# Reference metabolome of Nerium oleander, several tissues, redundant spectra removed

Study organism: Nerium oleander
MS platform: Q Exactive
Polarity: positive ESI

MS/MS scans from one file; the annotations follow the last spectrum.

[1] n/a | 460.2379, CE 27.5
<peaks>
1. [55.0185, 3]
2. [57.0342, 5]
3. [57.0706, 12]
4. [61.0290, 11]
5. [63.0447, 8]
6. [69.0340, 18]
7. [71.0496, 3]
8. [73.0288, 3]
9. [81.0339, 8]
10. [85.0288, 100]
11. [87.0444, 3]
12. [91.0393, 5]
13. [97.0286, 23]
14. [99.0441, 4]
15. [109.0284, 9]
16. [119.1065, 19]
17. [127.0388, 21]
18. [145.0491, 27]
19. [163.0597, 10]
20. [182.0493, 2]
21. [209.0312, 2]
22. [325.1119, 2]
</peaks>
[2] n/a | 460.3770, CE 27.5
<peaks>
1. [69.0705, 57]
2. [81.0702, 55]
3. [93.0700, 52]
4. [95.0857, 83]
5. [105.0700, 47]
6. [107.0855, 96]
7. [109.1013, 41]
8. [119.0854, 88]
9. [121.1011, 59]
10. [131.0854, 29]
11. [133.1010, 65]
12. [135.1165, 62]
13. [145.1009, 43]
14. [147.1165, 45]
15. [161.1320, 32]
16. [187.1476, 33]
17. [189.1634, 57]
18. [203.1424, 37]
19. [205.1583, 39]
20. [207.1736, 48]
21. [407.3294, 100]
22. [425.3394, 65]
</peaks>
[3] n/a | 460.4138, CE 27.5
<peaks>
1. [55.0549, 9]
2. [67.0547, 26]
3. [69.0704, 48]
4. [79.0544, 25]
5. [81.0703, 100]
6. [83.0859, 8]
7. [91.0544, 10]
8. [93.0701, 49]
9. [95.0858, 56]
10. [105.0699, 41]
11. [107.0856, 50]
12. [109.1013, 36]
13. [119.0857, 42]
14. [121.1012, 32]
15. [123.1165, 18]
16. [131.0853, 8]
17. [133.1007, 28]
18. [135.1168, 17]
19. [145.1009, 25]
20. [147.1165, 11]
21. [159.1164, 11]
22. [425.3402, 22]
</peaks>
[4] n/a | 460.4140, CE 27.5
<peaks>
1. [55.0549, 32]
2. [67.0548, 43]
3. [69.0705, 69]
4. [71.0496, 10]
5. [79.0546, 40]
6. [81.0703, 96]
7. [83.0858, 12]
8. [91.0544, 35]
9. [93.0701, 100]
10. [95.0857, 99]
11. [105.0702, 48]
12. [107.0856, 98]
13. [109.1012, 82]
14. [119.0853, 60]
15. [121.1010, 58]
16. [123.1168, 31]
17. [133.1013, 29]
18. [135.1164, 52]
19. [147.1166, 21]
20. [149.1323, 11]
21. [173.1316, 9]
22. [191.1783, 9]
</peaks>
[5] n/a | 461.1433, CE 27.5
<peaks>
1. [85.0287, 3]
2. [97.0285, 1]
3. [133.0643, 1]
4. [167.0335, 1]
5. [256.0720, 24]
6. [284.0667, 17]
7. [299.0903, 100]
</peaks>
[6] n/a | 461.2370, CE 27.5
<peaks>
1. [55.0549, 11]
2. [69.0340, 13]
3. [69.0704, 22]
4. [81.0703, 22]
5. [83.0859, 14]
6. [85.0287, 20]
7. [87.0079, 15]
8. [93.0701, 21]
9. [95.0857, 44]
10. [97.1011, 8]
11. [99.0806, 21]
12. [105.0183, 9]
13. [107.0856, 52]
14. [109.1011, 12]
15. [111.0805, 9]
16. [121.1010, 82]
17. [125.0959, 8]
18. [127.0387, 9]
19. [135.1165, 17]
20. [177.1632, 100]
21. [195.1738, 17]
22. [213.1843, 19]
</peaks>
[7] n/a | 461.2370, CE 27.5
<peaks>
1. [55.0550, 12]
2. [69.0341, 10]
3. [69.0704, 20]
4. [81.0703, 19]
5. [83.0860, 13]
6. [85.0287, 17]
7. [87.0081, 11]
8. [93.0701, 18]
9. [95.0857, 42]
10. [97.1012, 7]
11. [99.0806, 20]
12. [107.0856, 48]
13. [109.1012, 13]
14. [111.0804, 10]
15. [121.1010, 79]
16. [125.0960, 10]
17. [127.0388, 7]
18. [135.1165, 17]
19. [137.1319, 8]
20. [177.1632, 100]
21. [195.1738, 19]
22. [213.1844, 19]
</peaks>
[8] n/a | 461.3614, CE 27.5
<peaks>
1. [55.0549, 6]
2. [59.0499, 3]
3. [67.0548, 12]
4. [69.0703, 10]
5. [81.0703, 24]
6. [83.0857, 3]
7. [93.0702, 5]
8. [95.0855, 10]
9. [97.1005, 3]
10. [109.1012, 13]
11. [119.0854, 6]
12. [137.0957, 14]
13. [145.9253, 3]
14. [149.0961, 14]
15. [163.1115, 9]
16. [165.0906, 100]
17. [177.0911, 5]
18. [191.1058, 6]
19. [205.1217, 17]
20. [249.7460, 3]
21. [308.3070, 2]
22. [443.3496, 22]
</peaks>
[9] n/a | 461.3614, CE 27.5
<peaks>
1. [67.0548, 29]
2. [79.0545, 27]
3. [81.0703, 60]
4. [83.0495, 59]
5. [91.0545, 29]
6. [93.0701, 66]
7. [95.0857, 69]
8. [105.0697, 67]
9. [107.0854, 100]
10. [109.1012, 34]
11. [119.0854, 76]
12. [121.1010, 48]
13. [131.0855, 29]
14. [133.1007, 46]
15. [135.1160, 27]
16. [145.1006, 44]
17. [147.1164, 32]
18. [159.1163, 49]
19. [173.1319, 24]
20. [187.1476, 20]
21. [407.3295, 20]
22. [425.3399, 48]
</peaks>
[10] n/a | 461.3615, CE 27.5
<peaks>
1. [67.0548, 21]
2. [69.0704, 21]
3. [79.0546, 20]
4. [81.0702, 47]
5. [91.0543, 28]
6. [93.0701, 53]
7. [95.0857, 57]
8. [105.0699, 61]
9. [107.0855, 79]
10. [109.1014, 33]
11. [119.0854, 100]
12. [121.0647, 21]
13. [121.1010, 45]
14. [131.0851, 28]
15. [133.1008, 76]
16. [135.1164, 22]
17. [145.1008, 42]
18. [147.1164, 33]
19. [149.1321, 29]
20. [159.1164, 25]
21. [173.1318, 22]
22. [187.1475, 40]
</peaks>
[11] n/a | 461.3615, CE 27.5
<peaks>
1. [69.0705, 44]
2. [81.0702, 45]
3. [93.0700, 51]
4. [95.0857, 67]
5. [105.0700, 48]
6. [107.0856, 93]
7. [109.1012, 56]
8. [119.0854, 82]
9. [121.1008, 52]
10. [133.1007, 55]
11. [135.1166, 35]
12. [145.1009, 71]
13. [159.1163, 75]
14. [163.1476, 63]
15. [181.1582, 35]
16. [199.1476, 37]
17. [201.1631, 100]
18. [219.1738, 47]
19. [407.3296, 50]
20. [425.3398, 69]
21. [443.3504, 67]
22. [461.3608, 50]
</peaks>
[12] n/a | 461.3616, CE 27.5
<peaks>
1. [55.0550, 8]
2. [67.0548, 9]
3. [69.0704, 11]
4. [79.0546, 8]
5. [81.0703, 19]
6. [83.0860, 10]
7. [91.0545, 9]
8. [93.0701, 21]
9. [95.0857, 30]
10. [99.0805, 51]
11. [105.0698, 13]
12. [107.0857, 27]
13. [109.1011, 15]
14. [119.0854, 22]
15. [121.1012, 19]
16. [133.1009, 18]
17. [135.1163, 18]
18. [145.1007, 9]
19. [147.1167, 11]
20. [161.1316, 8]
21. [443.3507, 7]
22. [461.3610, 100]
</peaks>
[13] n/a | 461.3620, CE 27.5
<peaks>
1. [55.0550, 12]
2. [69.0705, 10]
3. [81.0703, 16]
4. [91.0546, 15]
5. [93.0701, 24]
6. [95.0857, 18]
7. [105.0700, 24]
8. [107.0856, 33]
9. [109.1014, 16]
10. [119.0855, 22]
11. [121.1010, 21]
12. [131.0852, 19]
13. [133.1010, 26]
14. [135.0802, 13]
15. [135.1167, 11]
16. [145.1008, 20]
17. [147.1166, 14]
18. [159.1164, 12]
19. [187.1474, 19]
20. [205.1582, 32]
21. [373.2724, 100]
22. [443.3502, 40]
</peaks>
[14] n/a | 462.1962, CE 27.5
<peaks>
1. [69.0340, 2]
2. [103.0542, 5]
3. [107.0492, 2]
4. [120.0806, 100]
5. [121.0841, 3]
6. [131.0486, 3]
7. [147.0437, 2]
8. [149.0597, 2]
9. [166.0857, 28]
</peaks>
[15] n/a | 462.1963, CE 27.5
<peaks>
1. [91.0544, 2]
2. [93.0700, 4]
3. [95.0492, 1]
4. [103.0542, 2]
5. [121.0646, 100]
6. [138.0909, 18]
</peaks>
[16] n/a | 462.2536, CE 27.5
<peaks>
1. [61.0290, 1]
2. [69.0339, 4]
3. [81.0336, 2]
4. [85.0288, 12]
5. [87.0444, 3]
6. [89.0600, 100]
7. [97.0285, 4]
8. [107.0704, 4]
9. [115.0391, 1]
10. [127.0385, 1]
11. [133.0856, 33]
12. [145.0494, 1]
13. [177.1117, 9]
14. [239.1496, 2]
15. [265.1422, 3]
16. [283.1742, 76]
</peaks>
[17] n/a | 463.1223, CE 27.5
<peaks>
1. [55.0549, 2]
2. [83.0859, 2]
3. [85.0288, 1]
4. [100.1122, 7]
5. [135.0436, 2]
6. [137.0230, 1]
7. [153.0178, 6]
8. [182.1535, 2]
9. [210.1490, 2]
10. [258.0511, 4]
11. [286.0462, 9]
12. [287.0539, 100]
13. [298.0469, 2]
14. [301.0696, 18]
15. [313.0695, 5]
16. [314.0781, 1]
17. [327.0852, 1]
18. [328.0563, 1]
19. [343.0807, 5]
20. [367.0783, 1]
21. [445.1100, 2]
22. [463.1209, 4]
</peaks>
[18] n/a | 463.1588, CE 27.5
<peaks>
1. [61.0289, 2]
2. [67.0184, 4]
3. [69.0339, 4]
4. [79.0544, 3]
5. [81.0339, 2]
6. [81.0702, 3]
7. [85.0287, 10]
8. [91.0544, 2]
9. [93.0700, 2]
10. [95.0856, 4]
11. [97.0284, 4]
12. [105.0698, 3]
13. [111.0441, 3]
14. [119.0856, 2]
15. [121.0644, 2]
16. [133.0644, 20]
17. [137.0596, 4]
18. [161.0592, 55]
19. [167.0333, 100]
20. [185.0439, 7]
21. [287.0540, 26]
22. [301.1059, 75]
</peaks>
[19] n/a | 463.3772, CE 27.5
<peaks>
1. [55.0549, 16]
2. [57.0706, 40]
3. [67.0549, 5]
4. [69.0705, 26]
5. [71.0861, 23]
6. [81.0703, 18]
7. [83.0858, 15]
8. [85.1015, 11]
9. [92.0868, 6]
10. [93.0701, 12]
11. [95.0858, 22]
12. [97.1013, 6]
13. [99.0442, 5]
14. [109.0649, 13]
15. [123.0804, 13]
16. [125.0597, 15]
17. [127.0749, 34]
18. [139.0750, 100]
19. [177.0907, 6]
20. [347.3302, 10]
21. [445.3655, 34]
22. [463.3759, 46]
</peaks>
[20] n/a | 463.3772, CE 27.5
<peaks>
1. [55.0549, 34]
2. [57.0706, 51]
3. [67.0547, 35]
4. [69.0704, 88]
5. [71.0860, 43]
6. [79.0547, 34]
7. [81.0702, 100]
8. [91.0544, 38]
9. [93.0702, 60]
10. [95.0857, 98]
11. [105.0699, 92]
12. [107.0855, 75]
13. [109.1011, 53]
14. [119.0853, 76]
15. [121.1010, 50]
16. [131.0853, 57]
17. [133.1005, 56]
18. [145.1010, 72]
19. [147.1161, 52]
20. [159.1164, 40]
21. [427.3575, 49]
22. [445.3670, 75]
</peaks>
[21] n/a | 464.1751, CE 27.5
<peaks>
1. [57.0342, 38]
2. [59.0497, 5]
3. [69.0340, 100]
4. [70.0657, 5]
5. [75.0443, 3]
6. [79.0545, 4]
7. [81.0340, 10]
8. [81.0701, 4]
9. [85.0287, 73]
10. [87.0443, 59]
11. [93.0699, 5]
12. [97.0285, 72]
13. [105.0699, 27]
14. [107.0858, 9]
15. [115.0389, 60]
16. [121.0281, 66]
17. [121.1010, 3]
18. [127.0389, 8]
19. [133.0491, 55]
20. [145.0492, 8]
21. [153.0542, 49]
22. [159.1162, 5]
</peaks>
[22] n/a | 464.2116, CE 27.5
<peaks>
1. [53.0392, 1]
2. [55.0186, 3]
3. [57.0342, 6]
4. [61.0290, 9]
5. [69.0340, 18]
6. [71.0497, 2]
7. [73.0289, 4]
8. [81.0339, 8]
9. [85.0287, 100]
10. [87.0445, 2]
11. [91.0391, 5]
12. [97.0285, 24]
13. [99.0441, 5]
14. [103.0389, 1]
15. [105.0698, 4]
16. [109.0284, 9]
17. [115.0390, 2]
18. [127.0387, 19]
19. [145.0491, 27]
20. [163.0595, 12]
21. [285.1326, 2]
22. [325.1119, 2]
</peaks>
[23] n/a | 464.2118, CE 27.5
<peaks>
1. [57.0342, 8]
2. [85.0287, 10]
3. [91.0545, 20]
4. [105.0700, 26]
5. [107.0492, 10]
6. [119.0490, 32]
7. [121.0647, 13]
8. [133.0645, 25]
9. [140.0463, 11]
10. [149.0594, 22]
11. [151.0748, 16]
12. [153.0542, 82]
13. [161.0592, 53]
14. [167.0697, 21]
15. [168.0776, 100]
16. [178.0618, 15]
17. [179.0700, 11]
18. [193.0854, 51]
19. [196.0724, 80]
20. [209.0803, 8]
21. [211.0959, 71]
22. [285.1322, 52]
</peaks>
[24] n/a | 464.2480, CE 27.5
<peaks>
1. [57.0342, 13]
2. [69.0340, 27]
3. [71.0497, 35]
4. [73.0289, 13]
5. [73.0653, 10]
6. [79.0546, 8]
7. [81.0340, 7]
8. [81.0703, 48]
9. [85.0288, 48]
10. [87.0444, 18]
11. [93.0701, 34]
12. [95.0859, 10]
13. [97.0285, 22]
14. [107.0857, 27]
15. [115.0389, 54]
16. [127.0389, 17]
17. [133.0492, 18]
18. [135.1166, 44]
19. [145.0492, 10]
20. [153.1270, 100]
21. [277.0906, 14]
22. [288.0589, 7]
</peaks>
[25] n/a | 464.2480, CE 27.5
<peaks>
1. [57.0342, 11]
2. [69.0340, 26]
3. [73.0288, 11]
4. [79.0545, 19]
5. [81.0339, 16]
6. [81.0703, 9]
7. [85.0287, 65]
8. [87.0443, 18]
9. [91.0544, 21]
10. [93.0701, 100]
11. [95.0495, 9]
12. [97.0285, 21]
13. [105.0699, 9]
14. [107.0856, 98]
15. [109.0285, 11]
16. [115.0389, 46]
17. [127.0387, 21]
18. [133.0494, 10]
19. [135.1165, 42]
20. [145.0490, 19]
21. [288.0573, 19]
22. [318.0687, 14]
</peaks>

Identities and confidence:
1 (460.2379): Likely formula C18H34O12 ([M+NH4]+, ion C18H38NO12+). Likely class: Organooxygen compounds.
Annotated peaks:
  163.0597: C6H11O5+
  145.0491: C6H9O4+
  127.0388: C6H7O3+
  119.1065: C6H15O2+
  109.0284: C6H5O2+
  99.0441: C5H7O2+
  97.0286: C5H5O2+
  91.0393: C3H7O3+
  85.0288: C4H5O2+
  81.0339: C5H5O+
  69.0340: C4H5O+
  63.0447: C2H7O2+
  61.0290: C2H5O2+
  57.0706: C4H9+
  57.0342: C3H5O+
Ranked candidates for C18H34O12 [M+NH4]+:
  CCCCOCCOC1OC(CO)C(OC2OC(CO)C(O)C(O)C2O)C(O)C1O (in silico), p=6%
  CCCCOCCOC1OC(COC2OC(CO)C(O)C(O)C2O)C(O)C(O)C1O (in silico), p=4%
  none of these, p=90%
2 (460.3770): Likely formula C29H46O3 ([M+NH4]+, ion C29H50NO3+).
Annotated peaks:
  407.3294: C29H43O+ (loss of 2 H2O + NH3)
  207.1736: C14H23O+
  205.1583: C14H21O+
  203.1424: C14H19O+
  189.1634: C14H21+
  187.1476: C14H19+
  161.1320: C12H17+
  147.1165: C11H15+
  145.1009: C11H13+
  135.1165: C10H15+
  133.1010: C10H13+
  131.0854: C10H11+
  121.1011: C9H13+
  119.0854: C9H11+
  109.1013: C8H13+
  107.0855: C8H11+
  105.0700: C8H9+
  95.0857: C7H11+
  93.0700: C7H9+
  81.0702: C6H9+
  69.0705: C5H9+
3 (460.4138): Likely formula C30H50O2 ([M+NH4]+, ion C30H54NO2+). Likely class: Prenol lipids. Confidence 0.92.
Annotated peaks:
  159.1164: C12H15+
  147.1165: C11H15+
  145.1009: C11H13+
  135.1168: C10H15+
  133.1007: C10H13+
  131.0853: C10H11+
  123.1165: C9H15+
  121.1012: C9H13+
  119.0857: C9H11+
  109.1013: C8H13+
  107.0856: C8H11+
  105.0699: C8H9+
  95.0858: C7H11+
  93.0701: C7H9+
  91.0544: C7H7+
  83.0859: C6H11+
  81.0703: C6H9+
  79.0544: C6H7+
  69.0704: C5H9+
  67.0547: C5H7+
  55.0549: C4H7+
Ranked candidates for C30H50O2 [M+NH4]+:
  diepoxysqualene, CC(=CCCC=C(C)CCC=C(C)CCC1OC1(C)C)CCC=C(C)CCC1OC1(C)C, p=20%
  CC(=CCCC=C(C)CCC1OC1(C)C)CCC=C(C)CCC=C(C)CCC1OC1(C)C, p=3%
  none of these, p=77%
4 (460.4140): Likely formula C30H50O2 ([M+NH4]+, ion C30H54NO2+). Likely class: Prenol lipids. Confidence 0.94.
Annotated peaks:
  191.1783: C14H23+
  173.1316: C13H17+
  149.1323: C11H17+
  147.1166: C11H15+
  135.1164: C10H15+
  133.1013: C10H13+
  123.1168: C9H15+
  121.1010: C9H13+
  119.0853: C9H11+
  109.1012: C8H13+
  107.0856: C8H11+
  105.0702: C8H9+
  95.0857: C7H11+
  93.0701: C7H9+
  91.0544: C7H7+
  83.0858: C6H11+
  81.0703: C6H9+
  79.0546: C6H7+
  71.0496: C4H7O+
  69.0705: C5H9+
  67.0548: C5H7+
  55.0549: C4H7+
Ranked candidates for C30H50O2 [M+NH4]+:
  diepoxysqualene, CC(=CCCC=C(C)CCC=C(C)CCC1OC1(C)C)CCC=C(C)CCC1OC1(C)C, p=20%
  CC(=CCCC=C(C)CCC1OC1(C)C)CCC=C(C)CCC=C(C)CCC1OC1(C)C, p=3%
  none of these, p=77%
5 (461.1433): Likely formula C23H24O10 ([M+H]+, ion C23H25O10+). Likely class: Isoflavonoids.
Annotated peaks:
  299.0903: C17H15O5+
  284.0667: C16H12O5+•
  256.0720: C15H12O4+•
Ranked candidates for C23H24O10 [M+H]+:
  6,4'-Dimethoxyisoflavone-7-glucoside, COc1ccc(-c2coc3cc(OC4OC(CO)C(O)C(O)C4O)c(OC)cc3c2=O)cc1, p=10%
  none of these, p=90%
6 (461.2370): Composition C22H37O10+; not identified further.
Annotated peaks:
  213.1843: C13H25O2+
  195.1738: C13H23O+
  177.1632: C13H21+
  135.1165: C10H15+
  127.0387: C6H7O3+
  125.0959: C8H13O+
  121.1010: C9H13+
  111.0805: C7H11O+
  109.1011: C8H13+
  107.0856: C8H11+
  105.0183: C3H5O4+
  99.0806: C6H11O+
  97.1011: C7H13+
  95.0857: C7H11+
  93.0701: C7H9+
  87.0079: C3H3O3+
  85.0287: C4H5O2+
  83.0859: C6H11+
  81.0703: C6H9+
  69.0704: C5H9+
  69.0340: C4H5O+
  55.0549: C4H7+
7 (461.2370): Composition C22H37O10+; not identified further. Confidence 1.00.
Annotated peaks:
  213.1844: C13H25O2+
  195.1738: C13H23O+
  177.1632: C13H21+
  137.1319: C10H17+
  135.1165: C10H15+
  127.0388: C6H7O3+
  125.0960: C8H13O+
  121.1010: C9H13+
  111.0804: C7H11O+
  109.1012: C8H13+
  107.0856: C8H11+
  99.0806: C6H11O+
  97.1012: C7H13+
  95.0857: C7H11+
  93.0701: C7H9+
  87.0081: C3H3O3+
  85.0287: C4H5O2+
  83.0860: C6H11+
  81.0703: C6H9+
  69.0704: C5H9+
  69.0341: C4H5O+
  55.0550: C4H7+
8 (461.3614): Composition C29H49O4+; not identified further. Likely class: Prenol lipids.
Annotated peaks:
  205.1217: C13H17O2+
  191.1058: C12H15O2+
  177.0911: C11H13O2+
  165.0906: C10H13O2+
  163.1115: C11H15O+
  149.0961: C10H13O+
  137.0957: C9H13O+
  119.0854: C9H11+
  109.1012: C8H13+
  95.0855: C7H11+
  93.0702: C7H9+
  81.0703: C6H9+
  69.0703: C5H9+
  67.0548: C5H7+
  55.0549: C4H7+
9 (461.3614): Level 3: related to the [M+H]+ ion of Panaxatriol, CC1(C)CCCC(C)(C2CCC3(C)C2C(O)CC2C4(C)CCC(O)C(C)(C)C4C(O)CC23C)O1, with -CH4 (-16.0313 Da). Ion C29H49O4+, neutral C29H48O4. The scaffold is a hypothesis.
Annotated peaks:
  187.1476: C14H19+
  173.1319: C13H17+
  159.1163: C12H15+
  147.1164: C11H15+
  145.1006: C11H13+
  135.1160: C10H15+
  133.1007: C10H13+
  131.0855: C10H11+
  121.1010: C9H13+
  119.0854: C9H11+
  109.1012: C8H13+
  107.0854: C8H11+
  105.0697: C8H9+
  95.0857: C7H11+
  93.0701: C7H9+
  91.0545: C7H7+
  83.0495: C5H7O+
  81.0703: C6H9+
  79.0545: C6H7+
  67.0548: C5H7+
10 (461.3615): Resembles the [M+H]+ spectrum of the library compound (CC(C(O)C=CC(C)(C)O)C1CCC2(C)C3C(=O)C=C4C(CCC(O)C4(C)C)C3(C)CCC12C, m/z 473.3625); the precursor differs by -C. Formula C29H48O4, [M+H]+. The link is tentative.
Annotated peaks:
  187.1475: C14H19+
  173.1318: C13H17+
  159.1164: C12H15+
  149.1321: C11H17+
  147.1164: C11H15+
  145.1008: C11H13+
  135.1164: C10H15+
  133.1008: C10H13+
  131.0851: C10H11+
  121.1010: C9H13+
  121.0647: C8H9O+
  119.0854: C9H11+
  109.1014: C8H13+
  107.0855: C8H11+
  105.0699: C8H9+
  95.0857: C7H11+
  93.0701: C7H9+
  91.0543: C7H7+
  81.0702: C6H9+
  79.0546: C6H7+
  69.0704: C5H9+
  67.0548: C5H7+
11 (461.3615): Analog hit: Panaxatriol | CC1(C)CCCC(C)(C2CCC3(C)C2C(O)CC2C4(C)CCC(O)C(C)(C)C4C(O)CC23C)O1 | [M+H-H2O]+ | delta +1.9793 | +O -CH2. That gives C29H49O4+. The formula is firmer than the structure.
Annotated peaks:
  461.3608: C29H49O4+ precursor
  443.3504: C29H47O3+ (loss of H2O)
  425.3398: C29H45O2+ (loss of 2 H2O)
  407.3296: C29H43O+ (loss of 3 H2O)
  219.1738: C15H23O+
  201.1631: C15H21+
  163.1476: C12H19+
  159.1163: C12H15+
  145.1009: C11H13+
  135.1166: C10H15+
  133.1007: C10H13+
  121.1008: C9H13+
  119.0854: C9H11+
  109.1012: C8H13+
  107.0856: C8H11+
  105.0700: C8H9+
  95.0857: C7H11+
  93.0700: C7H9+
  81.0702: C6H9+
  69.0705: C5H9+
12 (461.3616): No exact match. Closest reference: Panaxatriol, CC1(C)CCCC(C)(C2CCC3(C)C2C(O)CC2C4(C)CCC(O)C(C)(C)C4C(O)CC23C)O1 ([M+H-H2O]+ 459.3833), shifted by +1.9793 (+O -CH2). That gives C29H49O4+. Treat the relationship as a lead only.
Annotated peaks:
  461.3610: C29H49O4+ precursor
  443.3507: C29H47O3+ (loss of H2O)
  161.1316: C12H17+
  147.1167: C11H15+
  145.1007: C11H13+
  135.1163: C10H15+
  133.1009: C10H13+
  121.1012: C9H13+
  119.0854: C9H11+
  109.1011: C8H13+
  107.0857: C8H11+
  105.0698: C8H9+
  99.0805: C6H11O+
  95.0857: C7H11+
  93.0701: C7H9+
  91.0545: C7H7+
  83.0860: C6H11+
  81.0703: C6H9+
  79.0546: C6H7+
  69.0704: C5H9+
  67.0548: C5H7+
13 (461.3620): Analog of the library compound (CC(C(O)C=CC(C)(C)O)C1CCC2(C)C3C(=O)C=C4C(CCC(O)C4(C)C)C3(C)CCC12C); mass difference -12.0000, -C. So [M+H]+ of C29H48O4. The formula is firmer than the structure.
Annotated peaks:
  187.1474: C14H19+
  159.1164: C12H15+
  147.1166: C11H15+
  145.1008: C11H13+
  135.1167: C10H15+
  135.0802: C9H11O+
  133.1010: C10H13+
  131.0852: C10H11+
  121.1010: C9H13+
  119.0855: C9H11+
  109.1014: C8H13+
  107.0856: C8H11+
  105.0700: C8H9+
  95.0857: C7H11+
  93.0701: C7H9+
  91.0546: C7H7+
  81.0703: C6H9+
  69.0705: C5H9+
  55.0550: C4H7+
14 (462.1962): Level 4: C20H32NO11+.
Annotated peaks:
  166.0857: C9H12NO2+
  103.0542: C8H7+
15 (462.1963): Composition C20H32NO11+; not identified further. Confidence 0.99.
Annotated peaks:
  138.0909: C8H12NO+
  121.0646: C8H9O+
  93.0700: C7H9+
16 (462.2536): Likely formula C18H36O12 ([M+NH4]+, ion C18H40NO12+). Likely class: Organooxygen compounds.
Annotated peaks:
  283.1742: C12H27O7+
  177.1117: C8H17O4+
  133.0856: C6H13O3+
  89.0600: C4H9O2+
  85.0288: C4H5O2+
  69.0339: C4H5O+
Ranked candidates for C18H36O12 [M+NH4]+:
  OCCOCCOCCOCCOCCOCCOC1OC(CO)C(O)C(O)C1O (in silico), p=20%
  none of these, p=80%
17 (463.1223): Composition C22H23O11+; not identified further.
Annotated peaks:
  463.1209: C22H23O11+ precursor
  343.0807: C18H15O7+
  313.0695: C17H13O6+
  301.0696: C16H13O6+
  287.0539: C15H11O6+
  153.0178: C7H5O4+
18 (463.1588): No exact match. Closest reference: Isosakuranin, COc1ccc(C2CC(=O)c3c(O)cc(OC4OC(CO)C(O)C(O)C4O)cc3O2)cc1 ([M+H]+ 449.1442), shifted by +14.0157 (+CH2). That gives C23H26O10 ([M+H]+). Most simply one more CH2 (methylated form or homolog), position undetermined. The link is tentative.
Annotated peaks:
  301.1059: C17H17O5+
  185.0439: C8H9O5+
  167.0333: C8H7O4+
  161.0592: C10H9O2+
  137.0596: C8H9O2+
  133.0644: C9H9O+
  121.0644: C8H9O+
  119.0856: C9H11+
  111.0441: C6H7O2+
  105.0698: C8H9+
  97.0284: C5H5O2+
  93.0700: C7H9+
  91.0544: C7H7+
  81.0339: C5H5O+
  79.0544: C6H7+
  69.0339: C4H5O+
  67.0184: C4H3O+
19 (463.3772): Composition C29H51O4+; not identified further. Confidence 0.98.
Annotated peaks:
  463.3759: C29H51O4+ precursor
  347.3302: C24H43O+
  177.0907: C11H13O2+
  139.0750: C8H11O2+
  127.0749: C7H11O2+
  125.0597: C7H9O2+
  123.0804: C8H11O+
  109.0649: C7H9O+
  99.0442: C5H7O2+
  97.1013: C7H13+
  95.0858: C7H11+
  93.0701: C7H9+
  85.1015: C6H13+
  83.0858: C6H11+
  81.0703: C6H9+
  71.0861: C5H11+
  69.0705: C5H9+
  67.0549: C5H7+
  57.0706: C4H9+
  55.0549: C4H7+
Ranked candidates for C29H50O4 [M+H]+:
  CC1=C(C)C(=O)C2(CCC(C)(O)CCCC(C)CCCC(C)CCCC(C)C)OC2(C)C1=O, p=13%
  Alpha-Tocospiro A, CC(=O)C1(O)C(C)=C(C)C(=O)C12CCC(C)(CCCC(C)CCCC(C)CCCC(C)C)O2, p=13%
  CC1=C(CCC(C)(O)CCCC(C)CCCC(C)CCCC(C)C)C(=O)C2(C)OC2(C)C1=O, p=10%
  CC1=C2CCC(C)(CCCC(C)CCCC(C)CCCC(C)C)OC23OC3(C)C(C)(O)C1=O, p=8%
  CC1=C(C)C(=O)C2(C)OC(C)(CCCC(C)CCCC(C)CCCC(C)C)CCC2(O)C1=O, p=7%
  none of these, p=49%
20 (463.3772): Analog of Protopanaxatriol (CC(C)=CCCC(C)(O)C1CCC2(C)C1C(O)CC1C3(C)CCC(O)C(C)(C)C3C(O)CC12C); mass difference -14.0157, -CH2. So [M+H]+ of C29H50O4. Suggests one CH2 fewer (demethylated form or lower homolog). The scaffold is a hypothesis.
Annotated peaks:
  159.1164: C12H15+
  147.1161: C11H15+
  145.1010: C11H13+
  133.1005: C10H13+
  131.0853: C10H11+
  121.1010: C9H13+
  119.0853: C9H11+
  109.1011: C8H13+
  107.0855: C8H11+
  105.0699: C8H9+
  95.0857: C7H11+
  93.0702: C7H9+
  91.0544: C7H7+
  81.0702: C6H9+
  79.0547: C6H7+
  69.0704: C5H9+
  67.0547: C5H7+
  57.0706: C4H9+
  55.0549: C4H7+
21 (464.1751): Likely formula C19H26O12 ([M+NH4]+, ion C19H30NO12+).
Annotated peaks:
  159.1162: C12H15+
  153.0542: C8H9O3+
  145.0492: C6H9O4+
  133.0491: C5H9O4+
  127.0389: C6H7O3+
  121.0281: C7H5O2+
  115.0389: C5H7O3+
  107.0858: C8H11+
  105.0699: C8H9+
  97.0285: C5H5O2+
  93.0699: C7H9+
  87.0443: C4H7O2+
  85.0287: C4H5O2+
  81.0701: C6H9+
  81.0340: C5H5O+
  69.0340: C4H5O+
  59.0497: C3H7O+
  57.0342: C3H5O+
Ranked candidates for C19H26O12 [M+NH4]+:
  COC(=O)c1ccccc1OC1OC(COC2OCC(O)(CO)C2O)C(O)C(O)C1O, p=42%
  COC(=O)c1ccc(OC2OC(CO)C(O)C(O)C2OC2OCC(O)(CO)C2O)cc1, p=6%
  none of these, p=52%
22 (464.2116): Likely formula C20H30O11 ([M+NH4]+, ion C20H34NO11+). Likely class: Organooxygen compounds.
Annotated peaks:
  163.0595: C6H11O5+
  145.0491: C6H9O4+
  127.0387: C6H7O3+
  109.0284: C6H5O2+
  105.0698: C8H9+
  99.0441: C5H7O2+
  97.0285: C5H5O2+
  91.0391: C3H7O3+
  85.0287: C4H5O2+
  81.0339: C5H5O+
  73.0289: C3H5O2+
  69.0340: C4H5O+
  61.0290: C2H5O2+
  57.0342: C3H5O+
Ranked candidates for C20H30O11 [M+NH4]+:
  OCC1OC(OCC2OC(OCCc3ccccc3)C(O)C(O)C2O)C(O)C(O)C1O, p=13%
  Phenethyl sophoroside, OCC1OC(OC2C(OCCc3ccccc3)OC(CO)C(O)C2O)C(O)C(O)C1O, p=7%
  none of these, p=80%
23 (464.2118): Likely formula C20H30O11 ([M+NH4]+, ion C20H34NO11+). Confidence 0.98.
Annotated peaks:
  285.1322: C14H21O6+
  211.0959: C11H15O4+
  209.0803: C11H13O4+
  196.0724: C10H12O4+•
  193.0854: C11H13O3+
  179.0700: C10H11O3+
  178.0618: C10H10O3+•
  168.0776: C9H12O3+•
  167.0697: C9H11O3+
  161.0592: C10H9O2+
  153.0542: C8H9O3+
  151.0748: C9H11O2+
  149.0594: C9H9O2+
  140.0463: C7H8O3+•
  133.0645: C9H9O+
  121.0647: C8H9O+
  119.0490: C8H7O+
  107.0492: C7H7O+
  105.0700: C8H9+
  91.0545: C7H7+
  85.0287: C4H5O2+
  57.0342: C3H5O+
24 (464.2480): Likely formula C21H34O10 ([M+NH4]+, ion C21H38NO10+). Likely class: Prenol lipids.
Annotated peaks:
  277.0906: C11H17O8+
  153.1270: C10H17O+
  145.0492: C6H9O4+
  135.1166: C10H15+
  133.0492: C5H9O4+
  127.0389: C6H7O3+
  115.0389: C5H7O3+
  107.0857: C8H11+
  97.0285: C5H5O2+
  95.0859: C7H11+
  93.0701: C7H9+
  87.0444: C4H7O2+
  85.0288: C4H5O2+
  81.0703: C6H9+
  81.0340: C5H5O+
  79.0546: C6H7+
  73.0653: C4H9O+
  73.0289: C3H5O2+
  71.0497: C4H7O+
  69.0340: C4H5O+
  57.0342: C3H5O+
Ranked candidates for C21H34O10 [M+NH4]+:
  CC1(C)C2CC=C(COC3OC(COC4OCC(O)(CO)C4O)C(O)C(O)C3O)C1C2, p=7%
  CC1(C)C2CC=C(COC3OC(COC4OC(CO)C(O)C4O)C(O)C(O)C3O)C1C2, p=6%
  CC1(C)C2C=C(COC3OC(COC4OCC(O)(CO)C4O)C(O)C(O)C3O)CC1C2, p=6%
  CC1(C)C2CC=C(COC3OC(COC4OCC(O)C(O)C4O)C(O)C(O)C3O)C1C2, p=5%
  none of these, p=76%
25 (464.2480): [M+NH4]+ of C21H34O10; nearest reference CC1(C)C2CC=C(COC3OC(COC4OCC(O)(CO)C4O)C(O)C(O)C3O)C1C2, or a close isomer.
Annotated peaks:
  145.0490: C6H9O4+
  135.1165: C10H15+
  133.0494: C5H9O4+
  127.0387: C6H7O3+
  115.0389: C5H7O3+
  109.0285: C6H5O2+
  107.0856: C8H11+
  105.0699: C8H9+
  97.0285: C5H5O2+
  95.0495: C6H7O+
  93.0701: C7H9+
  91.0544: C7H7+
  87.0443: C4H7O2+
  85.0287: C4H5O2+
  81.0703: C6H9+
  81.0339: C5H5O+
  79.0545: C6H7+
  73.0288: C3H5O2+
  69.0340: C4H5O+
  57.0342: C3H5O+
